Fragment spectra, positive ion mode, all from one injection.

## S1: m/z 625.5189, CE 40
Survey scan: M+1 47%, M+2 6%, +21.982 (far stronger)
625.5185 = 100 [C41H69O4+ precursor] / 67.0550 = 95 [C5H7+] / 81.0705 = 84 [C6H9+] / 95.0860 = 55 [C7H11+] / 93.0703 = 51 [C7H9+] / 79.0548 = 51 [C6H7+] / 91.0547 = 35 [C7H7+] / 107.0858 = 24 [C8H11+] / 55.0551 = 21 [C4H7+] / 69.0706 = 20 [C5H9+] / 105.0702 = 19 [C8H9+] / 109.1014 = 19 [C8H13+] / 121.1013 = 17 [C9H13+] / 119.0857 = 12 [C9H11+] / 83.0861 = 11 [C6H11+] / 163.1478 = 9 [C12H19+] / 53.0395 = 9 [C4H5+] / 135.1167 = 9 [C10H15+]
Identity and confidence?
The ion is C41H69O4+. Likely class: Glycerolipids. It comes off at 893 s.

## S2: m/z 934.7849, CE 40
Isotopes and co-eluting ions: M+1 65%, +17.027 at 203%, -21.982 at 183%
81.0705 = 100 [C6H9+] / 67.0550 = 67 [C5H7+] / 84.0813 = 61 / 102.0916 = 59 / 95.0859 = 49 [C7H11+] / 79.0548 = 47 [C6H7+] / 368.3513 = 43 [C23H46NO2+] / 311.2937 = 43 [C20H39O2+] / 91.0547 = 38 [C7H7+] / 93.0703 = 38 [C7H9+] / 615.5333 = 37 [C40H71O4+] / 123.1168 = 34 [C9H15+] / 202.1072 = 32 [C9H16NO4+] / 105.0702 = 28 [C8H9+] / 69.0706 = 26 [C5H9+] / 637.5182 = 21 [C42H69O4+] / 109.1015 = 20 [C8H13+] / 587.5020 = 19 [C38H67O4+]
What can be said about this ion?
The ion is C60H104NO6+. It comes off at 940 s.

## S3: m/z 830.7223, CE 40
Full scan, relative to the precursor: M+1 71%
533.4550 = 100 [C34H61O4+] / 81.0705 = 81 [C6H9+] / 67.0550 = 76 [C5H7+] / 184.0730 = 66 / 95.0860 = 61 [C7H11+] / 109.1014 = 60 [C8H13+] / 599.5031 = 49 [C39H67O4+] / 575.5030 = 48 [C37H67O4+] / 69.0707 = 28 [C5H9+] / 79.0548 = 27 [C6H7+] / 93.0704 = 25 [C7H9+] / 123.1169 = 19 [C9H15+] / 86.0970 = 18 [C5H12N+] / 107.0856 = 16 [C8H11+] / 83.0861 = 15 [C6H11+] / 71.0862 = 14 [C5H11+] / 121.1011 = 14 [C9H13+] / 91.0546 = 14 [C7H7+]
Identity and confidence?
Formula only (level 4): ion C52H96NO6+; adduct uncertain. It comes off at 919 s.

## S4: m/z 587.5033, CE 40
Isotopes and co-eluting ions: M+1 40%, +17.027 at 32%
587.5021 = 100 [C38H67O4+ precursor] / 81.0705 = 66 [C6H9+] / 67.0550 = 66 [C5H7+] / 95.0860 = 48 [C7H11+] / 69.0706 = 30 [C5H9+] / 55.0551 = 27 [C4H7+] / 79.0548 = 25 [C6H7+] / 93.0704 = 22 [C7H9+] / 83.0861 = 17 [C6H11+] / 109.1014 = 16 [C8H13+] / 121.1011 = 14 [C9H13+] / 135.1170 = 13 [C10H15+] / 91.0546 = 12 [C7H7+] / 251.2363 = 11 [C17H31O+] / 97.1016 = 11 [C7H13+] / 107.0857 = 10 [C8H11+] / 57.0706 = 6 [C4H9+] / 123.1166 = 6 [C9H15+]
Best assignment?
Tentative composition C38H67O4+. It comes off at 906 s.

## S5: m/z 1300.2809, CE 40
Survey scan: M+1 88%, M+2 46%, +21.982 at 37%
264.2678 = 100 [C18H34N+] / 632.6334 = 54 / 614.6216 = 11 / 282.2780 = 9 / 252.2680 = 7 [C17H34N+]
Identity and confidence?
The ion is C84H167N2O6+. It comes off at 880 s.

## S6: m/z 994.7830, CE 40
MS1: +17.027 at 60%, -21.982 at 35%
91.0547 = 100 [C7H7+] / 649.5186 = 63 [C43H69O4+] / 79.0548 = 60 [C6H7+] / 81.0704 = 48 [C6H9+] / 105.0701 = 48 [C8H9+] / 673.5184 = 47 [C45H69O4+] / 93.0704 = 47 [C7H9+] / 95.0859 = 39 [C7H11+] / 117.0699 = 38 [C9H9+] / 131.0856 = 35 [C10H11+] / 119.0857 = 34 [C9H11+] / 107.0857 = 24 [C8H11+] / 116.1071 = 24 / 133.1011 = 22 [C10H13+] / 121.1013 = 21 [C9H13+] / 129.0700 = 18 [C10H9+] / 145.1008 = 17 [C11H13+] / 363.2885 = 15 [C23H39O3+]
What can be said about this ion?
The ion is C65H104NO6+. It comes off at 918 s.

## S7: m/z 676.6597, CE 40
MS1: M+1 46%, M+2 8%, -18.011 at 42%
264.2678 = 100 [C18H34N+] / 88.1126 = 24 [C5H14N+] / 292.2991 = 19 [C20H38N+] / 82.0657 = 16 [C5H8N+] / 282.2784 = 10 [C18H36NO+] / 658.6465 = 8 / 252.2684 = 7 [C17H34N+] / 79.0547 = 6 [C6H7+] / 640.6356 = 5 / 95.0858 = 5 [C7H11+] / 81.0704 = 5 [C6H9+] / 67.0549 = 4 [C5H7+] / 56.0503 = 4 / 60.0452 = 4 / 96.0811 = 4 / 57.0705 = 3 / 93.0702 = 3
What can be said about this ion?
ceramide; Cer 18:1;O2/26:1; C44H85NO3; [M+H]+. It comes off at 877 s.

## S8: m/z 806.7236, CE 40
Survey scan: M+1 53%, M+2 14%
184.0730 = 100 / 109.1014 = 93 [C8H13+] / 551.5016 = 86 / 81.0704 = 76 [C6H9+] / 67.0550 = 74 [C5H7+] / 533.4552 = 70 [C34H61O4+] / 95.0859 = 70 [C7H11+] / 57.0707 = 56 [C4H9+] / 509.4550 = 48 [C32H61O4+] / 313.2729 = 37 [C19H37O3+] / 69.0706 = 35 [C5H9+] / 547.4710 = 33 [C35H63O4+] / 71.0862 = 32 [C5H11+] / 561.4876 = 31 [C36H65O4+] / 86.0970 = 28 [C5H12N+] / 123.1167 = 28 [C9H15+] / 124.9997 = 23 / 93.0703 = 17 [C7H9+]
What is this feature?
The ion is best explained as C50H96NO6+. It comes off at 939 s.

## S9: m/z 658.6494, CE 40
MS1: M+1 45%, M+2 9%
264.2677 = 100 / 88.1125 = 19 [C5H14N+] / 82.0656 = 17 [C5H8N+] / 292.2992 = 14 [C20H38N+] / 262.2536 = 11 [C18H32N+] / 89.0602 = 10 / 67.0551 = 8 [C5H7+] / 252.2686 = 8 [C17H34N+] / 658.6497 = 7 [C44H84NO2+ precursor] / 81.0705 = 7 [C6H9+] / 95.0860 = 7 [C7H11+] / 282.2764 = 7 / 133.0862 = 7 / 264.2948 = 6 / 55.0550 = 5 [C4H7+] / 313.2765 = 5 / 79.0548 = 4 [C6H7+] / 57.0705 = 4 [C4H9+]
Best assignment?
Fragments are those of a ceramide. Mass fits Cer 18:1;O2/26:1, C44H85NO3, as [M+H-H2O]+. It comes off at 879 s.

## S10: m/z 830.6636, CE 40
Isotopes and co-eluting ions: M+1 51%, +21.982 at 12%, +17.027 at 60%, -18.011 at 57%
689.6436 = 100 [C45H85O4+] / 184.0730 = 50 / 81.0704 = 19 [C6H9+] / 95.0859 = 19 [C7H11+] / 67.0550 = 17 [C5H7+] / 69.0706 = 14 [C5H9+] / 86.0969 = 12 [C5H12N+] / 124.9999 = 9 [C2H6O4P+] / 83.0861 = 9 [C6H11+] / 109.1015 = 9 [C8H13+] / 71.0862 = 8 [C5H11+] / 97.1015 = 7 [C7H13+] / 93.0703 = 6 [C7H9+] / 121.1011 = 6 [C9H13+] / 79.0548 = 6 [C6H7+] / 85.1017 = 5 [C6H13+] / 308.2946 = 5 [C20H38NO+] / 135.1167 = 4
Identity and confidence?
The ion is C47H93NO8P+. It comes off at 878 s.

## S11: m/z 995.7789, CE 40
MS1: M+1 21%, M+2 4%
79.0547 = 100 [C6H7+] / 81.0705 = 73 [C6H9+] / 239.0950 = 70 [C15H13NO2+•] / 91.0545 = 68 [C7H7+] / 197.0807 = 66 [C10H13O4+] / 649.5102 = 65 [C45H65N2O+] / 225.0426 = 63 [C13H7NO3+•] / 73.0474 = 62 / 93.0703 = 58 [C7H9+] / 648.5029 = 57 [C42H66NO4+] / 95.0858 = 57 [C7H11+] / 117.0698 = 52 [C9H9+] / 105.0700 = 42 [C8H9+] / 221.0847 = 41 [C15H11NO+•] / 167.0552 = 38 [C5H11O6+] / 119.0854 = 36 [C9H11+] / 88.1125 = 35 [C5H14N+] / 650.5187 = 34
Which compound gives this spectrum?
The ion is C64H103N2O6+. This ion alone may not settle the call. It comes off at 908 s.

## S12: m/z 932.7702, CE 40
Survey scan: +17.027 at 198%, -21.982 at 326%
81.0703 = 100 [C6H9+] / 67.0550 = 94 [C5H7+] / 95.0860 = 81 [C7H11+] / 79.0548 = 65 [C6H7+] / 91.0545 = 64 [C7H7+] / 93.0702 = 42 [C7H9+] / 109.1014 = 35 [C8H13+] / 635.5004 = 35 / 105.0702 = 33 [C8H9+] / 599.5023 = 33 [C39H67O4+] / 131.0852 = 29 [C10H11+] / 69.0705 = 27 [C5H9+] / 88.1126 = 24 / 133.1013 = 24 [C10H13+] / 117.0697 = 24 [C9H9+] / 649.5177 = 23 [C43H69O4+] / 147.1168 = 19 [C11H15+] / 121.1011 = 16 [C9H13+]
What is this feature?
The ion is C60H102NO6+. It comes off at 924 s.

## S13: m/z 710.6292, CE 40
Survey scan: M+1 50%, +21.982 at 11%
437.3617 = 100 [C27H49O4+] / 411.3454 = 77 / 577.5201 = 63 [C37H69O4+] / 71.0863 = 51 [C5H11+] / 95.0861 = 32 [C7H11+] / 88.1126 = 29 / 57.0707 = 28 [C4H9+] / 81.0705 = 27 [C6H9+] / 55.0551 = 27 [C4H7+] / 67.0550 = 22 [C5H7+] / 69.0706 = 19 [C5H9+] / 99.0812 = 18 [C6H11O+] / 102.1280 = 13 / 79.0550 = 13 [C6H7+] / 109.1013 = 12 [C8H13+] / 83.0860 = 11 [C6H11+] / 444.1508 = 9 / 69.0845 = 8
What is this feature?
The ion is C43H84NO6+. Likely class: Glycerolipids. It comes off at 884 s.

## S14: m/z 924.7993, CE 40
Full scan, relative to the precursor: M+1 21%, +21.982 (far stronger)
67.0550 = 100 [C5H7+] / 81.0704 = 90 [C6H9+] / 627.5245 = 74 [C40H69NO4+•] / 626.5211 = 63 / 95.0859 = 63 [C7H11+] / 79.0548 = 52 [C6H7+] / 93.0703 = 47 [C7H9+] / 601.5088 = 43 [C38H67NO4+•] / 600.5061 = 42 / 91.0546 = 33 [C7H7+] / 107.0857 = 21 [C8H11+] / 69.0706 = 21 [C5H9+] / 109.1013 = 20 [C8H13+] / 82.0738 = 19 / 96.0892 = 19 / 68.0583 = 19 / 105.0701 = 18 [C8H9+] / 625.5177 = 17 [C41H69O4+]
Best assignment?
The ion is C59H106NO6+. It comes off at 938 s.

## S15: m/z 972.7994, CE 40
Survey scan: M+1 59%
88.1125 = 100 / 91.0546 = 78 [C7H7+] / 651.5336 = 57 [C43H71O4+] / 627.5338 = 52 [C41H71O4+] / 105.0701 = 44 [C8H9+] / 116.1071 = 43 / 79.0548 = 39 [C6H7+] / 81.0704 = 36 [C6H9+] / 341.3043 = 32 [C21H41O3+] / 119.0856 = 31 [C9H11+] / 89.1158 = 31 / 95.0860 = 30 [C7H11+] / 93.0703 = 30 [C7H9+] / 131.0854 = 25 [C10H11+] / 133.1010 = 24 [C10H13+] / 203.1789 = 22 [C15H23+] / 117.0700 = 22 [C9H9+] / 671.5029 = 18 [C45H67O4+]
Best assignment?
The ion is C63H106NO6+. Likely class: Glycerolipids. It comes off at 952 s.

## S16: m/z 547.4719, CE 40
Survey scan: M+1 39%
547.4708 = 100 [C35H63O4+ precursor] / 67.0550 = 53 [C5H7+] / 81.0705 = 52 [C6H9+] / 95.0859 = 44 [C7H11+] / 57.0708 = 27 [C4H9+] / 69.0706 = 18 [C5H9+] / 109.1014 = 17 [C8H13+] / 71.0862 = 14 [C5H11+] / 55.0551 = 13 [C4H7+] / 79.0548 = 12 [C6H7+] / 93.0702 = 11 [C7H9+] / 91.0546 = 8 [C7H7+] / 123.1168 = 8 [C9H15+] / 83.0860 = 8 [C6H11+] / 97.1016 = 8 [C7H13+] / 211.2052 = 7 [C14H27O+] / 85.1017 = 7 [C6H13+] / 121.1011 = 7 [C9H13+]
Best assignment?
The ion is C35H63O4+. It comes off at 895 s.

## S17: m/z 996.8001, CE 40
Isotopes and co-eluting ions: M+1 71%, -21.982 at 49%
651.5341 = 100 / 91.0547 = 52 [C7H7+] / 79.0548 = 31 [C6H7+] / 105.0702 = 23 [C8H9+] / 81.0705 = 23 [C6H9+] / 131.0854 = 20 [C10H11+] / 95.0859 = 20 [C7H11+] / 117.0700 = 19 [C9H9+] / 93.0703 = 19 [C7H9+] / 695.5024 = 16 [C45H68NaO4+] / 119.0857 = 15 [C9H11+] / 129.0698 = 12 [C10H9+] / 341.3044 = 10 [C21H41O3+] / 145.1010 = 10 [C11H13+] / 143.0854 = 9 [C11H11+] / 109.1014 = 9 [C8H13+] / 133.1012 = 9 [C10H13+] / 107.0858 = 8 [C8H11+]
What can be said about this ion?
The ion is C63H107NNaO6+. This ion alone may not settle the call. It comes off at 943 s.

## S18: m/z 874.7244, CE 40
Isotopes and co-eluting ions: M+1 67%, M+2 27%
184.0730 = 100 / 86.0969 = 27 [C5H12N+] / 124.9998 = 18 [C2H6O4P+] / 874.7249 = 4 [C50H101NO8P+ precursor] / 98.9844 = 4 [H4O4P+] / 71.0736 = 4
Best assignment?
PC 42:0, C50H100NO8P, [M+H]+; phosphatidylcholine by its class-specific fragments. It comes off at 902 s.

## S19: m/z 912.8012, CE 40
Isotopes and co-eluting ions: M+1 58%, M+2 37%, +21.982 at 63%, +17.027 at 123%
277.2155 = 100 [C18H29O2+] / 74.0972 = 77 / 179.1423 = 56 / 895.7273 = 52 / 67.0549 = 51 [C5H7+] / 81.0703 = 40 [C6H9+] / 601.5172 = 36 [C39H69O4+] / 88.1126 = 35 / 95.0857 = 32 [C7H11+] / 109.1014 = 25 [C8H13+] / 615.4959 = 22 / 93.0702 = 22 [C7H9+] / 123.0804 = 19 [C8H11O+] / 613.4754 = 19 [C38H63NO5+•] / 69.0705 = 19 [C5H9+] / 119.0861 = 16 [C9H11+] / 79.0547 = 16 [C6H7+] / 107.0857 = 16 [C8H11+]
Best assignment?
The ion is C58H106NO6+. Likely class: Glycerolipids. It comes off at 932 s.

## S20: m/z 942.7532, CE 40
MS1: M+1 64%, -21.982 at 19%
91.0547 = 100 [C7H7+] / 67.0550 = 73 [C5H7+] / 597.4868 = 70 [C39H65O4+] / 81.0705 = 60 [C6H9+] / 79.0548 = 60 [C6H7+] / 95.0859 = 54 [C7H11+] / 105.0702 = 51 [C8H9+] / 93.0703 = 49 [C7H9+] / 131.0855 = 40 [C10H11+] / 117.0700 = 38 [C9H9+] / 119.0857 = 37 [C9H11+] / 623.5038 = 30 [C41H67O4+] / 107.0858 = 25 [C8H11+] / 133.1011 = 21 [C10H13+] / 145.1009 = 20 [C11H13+] / 109.1015 = 20 [C8H13+] / 69.0705 = 19 [C5H9+] / 337.2725 = 19
Identity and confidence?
Likely formula C61H96O6 ([M+NH4]+, ion C61H100NO6+). It comes off at 909 s.

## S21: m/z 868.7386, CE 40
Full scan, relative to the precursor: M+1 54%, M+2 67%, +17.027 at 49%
523.4705 = 100 [C33H63O4+] / 81.0705 = 56 [C6H9+] / 67.0549 = 55 [C5H7+] / 95.0860 = 50 [C7H11+] / 91.0547 = 45 [C7H7+] / 79.0547 = 39 [C6H7+] / 93.0703 = 27 [C7H9+] / 109.1014 = 25 [C8H13+] / 595.4720 = 25 [C39H63O4+] / 71.0862 = 25 [C5H11+] / 69.0707 = 24 [C5H9+] / 131.0853 = 23 [C10H11+] / 623.5015 = 23 [C41H67O4+] / 83.0861 = 22 [C6H11+] / 549.4899 = 21 [C35H65O4+] / 105.0702 = 21 [C8H9+] / 117.0699 = 17 [C9H9+] / 119.0854 = 15 [C9H11+]
What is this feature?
Lipid: TG 52:6 (C55H94O6, [M+NH4]+). It comes off at 931 s.

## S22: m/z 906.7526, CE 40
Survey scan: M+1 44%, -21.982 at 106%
109.1013 = 100 [C8H13+] / 81.0704 = 93 [C6H9+] / 67.0549 = 80 [C5H7+] / 95.0860 = 61 [C7H11+] / 651.5322 = 59 / 91.0546 = 44 [C7H7+] / 93.0703 = 43 [C7H9+] / 79.0548 = 38 [C6H7+] / 69.0706 = 36 [C5H9+] / 123.1167 = 33 [C9H15+] / 105.0701 = 32 [C8H9+] / 107.0857 = 29 [C8H11+] / 559.4718 = 24 [C36H63O4+] / 121.1012 = 22 [C9H13+] / 607.4698 = 22 / 339.2890 = 21 [C21H39O3+] / 119.0856 = 19 [C9H11+] / 221.1895 = 18 [C15H25O+]
Annotation?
Likely formula C58H96O6 ([M+NH4]+, ion C58H100NO6+). Likely class: Glycerolipids. It comes off at 915 s.

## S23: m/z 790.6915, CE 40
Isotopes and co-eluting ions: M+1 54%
493.4230 = 100 / 81.0704 = 80 [C6H9+] / 184.0729 = 75 / 67.0549 = 74 [C5H7+] / 95.0859 = 71 [C7H11+] / 491.4072 = 61 / 519.4384 = 46 / 601.5174 = 41 [C39H69O4+] / 69.0706 = 34 [C5H9+] / 55.0551 = 29 [C4H7+] / 79.0548 = 29 [C6H7+] / 573.4872 = 29 [C37H65O4+] / 57.0707 = 26 [C4H9+] / 109.1014 = 25 [C8H13+] / 93.0703 = 25 [C7H9+] / 86.0968 = 22 [C5H12N+] / 71.0862 = 20 [C5H11+] / 83.0860 = 20 [C6H11+]
Which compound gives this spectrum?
Level 4: C49H92NO6+. It comes off at 908 s.

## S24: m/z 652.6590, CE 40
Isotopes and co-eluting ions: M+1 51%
634.6488 = 100 [C42H84NO2+] / 284.2940 = 49 [C18H38NO+] / 368.3880 = 30 [C24H50NO+] / 266.2834 = 30 [C18H36N+] / 60.0452 = 29 / 88.1126 = 24 / 81.0705 = 23 / 95.0859 = 21 [C7H11+] / 67.0550 = 21 / 70.0658 = 13 / 57.0707 = 13 / 69.0706 = 12 / 302.3046 = 12 [C18H40NO2+] / 652.6583 = 11 [C42H86NO3+ precursor] / 55.0551 = 11 / 83.0861 = 9 / 254.2832 = 9 / 109.1014 = 8 [C8H13+]
Which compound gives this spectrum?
C42H85NO3, [M+H]+: Cer 42:0;O2 or an isomer (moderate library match). Sum composition; the individual chains are not resolved. It comes off at 891 s.

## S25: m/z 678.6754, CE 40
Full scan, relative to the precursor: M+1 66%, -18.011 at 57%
264.2680 = 100 [C18H34N+] / 82.0657 = 19 [C5H8N+] / 282.2788 = 11 [C18H36NO+] / 660.6644 = 11 [C44H86NO2+] / 292.2990 = 10 [C20H38N+] / 252.2681 = 7 [C17H34N+] / 79.0548 = 5 [C6H7+] / 67.0550 = 4 [C5H7+] / 81.0705 = 4 [C6H9+] / 96.0813 = 4 / 95.0860 = 4 / 56.0505 = 4 / 642.6491 = 3 / 88.1125 = 3
Which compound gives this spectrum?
Fragments are those of a ceramide. Mass fits Cer 18:1;O2/26:0, C44H87NO3, as [M+H]+. It comes off at 906 s.

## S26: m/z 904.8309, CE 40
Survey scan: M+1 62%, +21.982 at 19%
102.1280 = 100 / 85.1017 = 21 [C6H13+] / 74.0971 = 19 / 67.0550 = 11 [C5H7+] / 81.0704 = 9 [C6H9+] / 95.0859 = 7 [C7H11+] / 559.5068 = 6 [C37H67O3+] / 79.0548 = 4 [C6H7+] / 624.5023 = 4 / 69.0705 = 4 / 93.0703 = 3 / 71.0862 = 3
Which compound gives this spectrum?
The ion is C57H110NO6+. Likely class: Glycerolipids. It comes off at 949 s.

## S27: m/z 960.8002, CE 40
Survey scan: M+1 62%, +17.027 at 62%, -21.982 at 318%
615.5339 = 100 [C40H71O4+] / 67.0550 = 50 [C5H7+] / 81.0704 = 50 [C6H9+] / 95.0860 = 41 [C7H11+] / 91.0547 = 40 [C7H7+] / 79.0548 = 30 [C6H7+] / 93.0703 = 26 [C7H9+] / 647.5030 = 25 [C43H67O4+] / 663.5333 = 24 [C44H71O4+] / 69.0707 = 18 [C5H9+] / 105.0702 = 17 [C8H9+] / 117.0700 = 16 [C9H9+] / 119.0856 = 16 [C9H11+] / 131.0855 = 16 [C10H11+] / 109.1014 = 14 [C8H13+] / 121.1011 = 14 [C9H13+] / 107.0858 = 10 [C8H11+] / 129.0700 = 10 [C10H9+]
Which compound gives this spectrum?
Likely formula C62H102O6 ([M+NH4]+, ion C62H106NO6+). Likely class: Glycerolipids. It comes off at 948 s.

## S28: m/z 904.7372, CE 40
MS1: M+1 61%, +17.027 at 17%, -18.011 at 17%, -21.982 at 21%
109.1014 = 100 [C8H13+] / 81.0705 = 74 [C6H9+] / 67.0550 = 67 [C5H7+] / 649.5178 = 55 [C43H69O4+] / 95.0859 = 46 [C7H11+] / 91.0546 = 34 [C7H7+] / 557.4540 = 31 / 93.0703 = 30 [C7H9+] / 105.0702 = 30 [C8H9+] / 107.0857 = 28 [C8H11+] / 123.1170 = 27 [C9H15+] / 79.0548 = 25 [C6H7+] / 69.0707 = 25 [C5H9+] / 337.2722 = 22 / 119.0857 = 22 [C9H11+] / 607.4685 = 19 / 203.1792 = 17 [C15H23+] / 131.0855 = 16 [C10H11+]
What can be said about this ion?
Lipid: TG 55:9 (C58H94O6, [M+NH4]+). It comes off at 897 s.

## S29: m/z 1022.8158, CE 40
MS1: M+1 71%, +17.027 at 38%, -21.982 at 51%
677.5504 = 100 [C45H73O4+] / 91.0547 = 53 [C7H7+] / 88.1125 = 28 / 81.0705 = 27 [C6H9+] / 79.0548 = 26 [C6H7+] / 93.0704 = 22 [C7H9+] / 105.0702 = 22 [C8H9+] / 95.0859 = 20 [C7H11+] / 117.0701 = 16 [C9H9+] / 119.0858 = 16 [C9H11+] / 131.0856 = 15 [C10H11+] / 116.1070 = 14 / 695.5027 = 14 [C47H67O4+] / 129.0697 = 12 [C10H9+] / 107.0858 = 11 [C8H11+] / 121.1014 = 11 [C9H13+] / 145.1009 = 10 [C11H13+] / 311.2366 = 9 [C22H31O+]
What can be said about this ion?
The ion is C67H108NO6+. It comes off at 943 s.

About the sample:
Organism or sample type: Mus musculus
Mass spectrometer: Thermo Q Exactive Plus Orbitrap
Study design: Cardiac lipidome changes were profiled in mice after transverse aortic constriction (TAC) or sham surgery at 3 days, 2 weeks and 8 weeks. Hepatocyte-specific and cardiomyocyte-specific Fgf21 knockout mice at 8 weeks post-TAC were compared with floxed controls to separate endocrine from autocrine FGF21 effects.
Method: positive ion mode, reversed phase C18
Genotype: Fgf21 floxed control (wild type)
Time: 2 weeks post-surgery
Treatment: transverse aortic constriction
Material: heart
Dataset: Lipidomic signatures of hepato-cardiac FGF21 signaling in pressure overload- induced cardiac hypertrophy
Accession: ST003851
